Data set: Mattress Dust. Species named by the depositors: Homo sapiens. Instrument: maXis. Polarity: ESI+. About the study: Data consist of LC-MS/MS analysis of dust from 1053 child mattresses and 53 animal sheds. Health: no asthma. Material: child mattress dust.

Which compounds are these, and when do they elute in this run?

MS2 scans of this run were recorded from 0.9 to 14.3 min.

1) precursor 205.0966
91.054 8 C7H7+
103.050 7
115.053 21 C9H7+
116.062 5
117.060 12
118.063 100 C8H8N+
119.068 9
130.065 13 C9H8N+ indolylmethyl (quinolinium)
132.078 23
133.079 6
142.065 17 C10H8N+
143.071 31
144.079 22 C10H10N+
145.087 6
146.059 57 C9H8NO+
147.063 5
159.091 18 C10H11N2+ tryptophan immonium
170.058 16 C11H8NO+
188.069 10 C11H10NO2+
ID: [M+H]+ of Tryptophan (C11H12N2O2); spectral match. NC(Cc1c[nH]c2ccccc12)C(=O)O. Class: Indoles and derivatives. RT = 2.5 min

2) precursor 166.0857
91.054 11 C7H7+ benzyl/tropylium
93.066 7
102.044 12
103.053 99 C8H7+
104.054 11
107.047 7
118.063 5 C8H8N+
119.070 6
120.079 100 C8H10N+ phenylalanine immonium
121.084 5
ID: C9H11NO2, seen as [M+H]+. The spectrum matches Phenylalanine, NC(Cc1ccccc1)C(=O)O (MSI level 2). Isomers are not excluded. (Organic acids and derivatives > Carboxylic acids and derivatives). RT = 1.0 min

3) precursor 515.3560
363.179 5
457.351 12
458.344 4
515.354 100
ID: Ion formula C26H52NaO8+; adduct and structure open. RT = 9.6 min

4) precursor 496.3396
98.980 2
104.104 21
105.107 2
124.998 10 C2H6O4P+
166.062 3 C5H13NO3P+
184.072 100 C5H15NO4P+
185.074 5
258.110 4
313.272 5 C19H37O3+
314.271 2
419.257 3 C21H40O6P+
425.127 2
478.330 7 C24H49NO6P+
496.337 13 precursor
ID: [M+H]+ of LPC 16:0, C24H50NO7P; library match, given at the level the spectrum supports. The spectrum gives chain length, not branching or attachment site. (lysophosphatidylcholine). RT = 7.8 min

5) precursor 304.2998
91.053 21 C7H7+
212.237 100 C14H30N+
213.240 17
214.245 5
304.298 59 precursor
ID: [M]+ of C21H38N: Benzododecinium, CCCCCCCCCCCC[N+](C)(C)Cc1ccccc1, or an isomer much like it. Class: Benzene and substituted derivatives. RT = 7.7 min.
Chance of each structure for C21H38N [M]+: Benzododecinium, CCCCCCCCCCCC[N+](C)(C)Cc1ccccc1: 0.97 | none of these: 0.03

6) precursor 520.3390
104.105 25
124.999 9 C2H6O4P+
163.014 5
184.073 100 C5H15NO4P+
185.076 7
337.274 8
502.324 7 C26H49NO6P+
503.332 5
520.338 18 precursor
ID: C26H50NO7P, seen as [M+H]+: LPC 18:2. Belongs to lysophosphatidylcholine. RT = 7.5 min

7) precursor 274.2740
134.118 12 C6H16NO2+
186.220 12 C12H28N+
187.221 4
274.275 100 precursor
ID: C16H36NO2+; most likely C16H36NO2 as [M]+. No structure assigned. RT = 5.6 min.
Chance of each structure for C16H36NO2 [M]+: decyl-[2-(2-hydroxyethoxy)ethyl]-dimethylazanium, CCCCCCCCCC[N+](C)(C)CCOCCO: 0.19 | decyl-(2-hydroxy-3-methoxypropyl)-dimethylazanium, CCCCCCCCCC[N+](C)(C)CC(O)COC: 0.14 | CCCCCCCCCC[N+](C)(C)CCC(O)CO (in silico): 0.04 | none of these: 0.63

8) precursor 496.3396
104.106 20 C5H14NO+
124.998 6 C2H6O4P+
163.013 2
166.060 4
184.073 100 C5H15NO4P+
185.076 7
258.108 3
313.272 8 C19H37O3+
478.328 3
479.333 3
496.339 15 precursor
ID: lysophosphatidylcholine; LPC 16:0; C24H50NO7P; [M+H]+. The spectrum gives chain length, not branching or attachment site. RT = 7.8 min
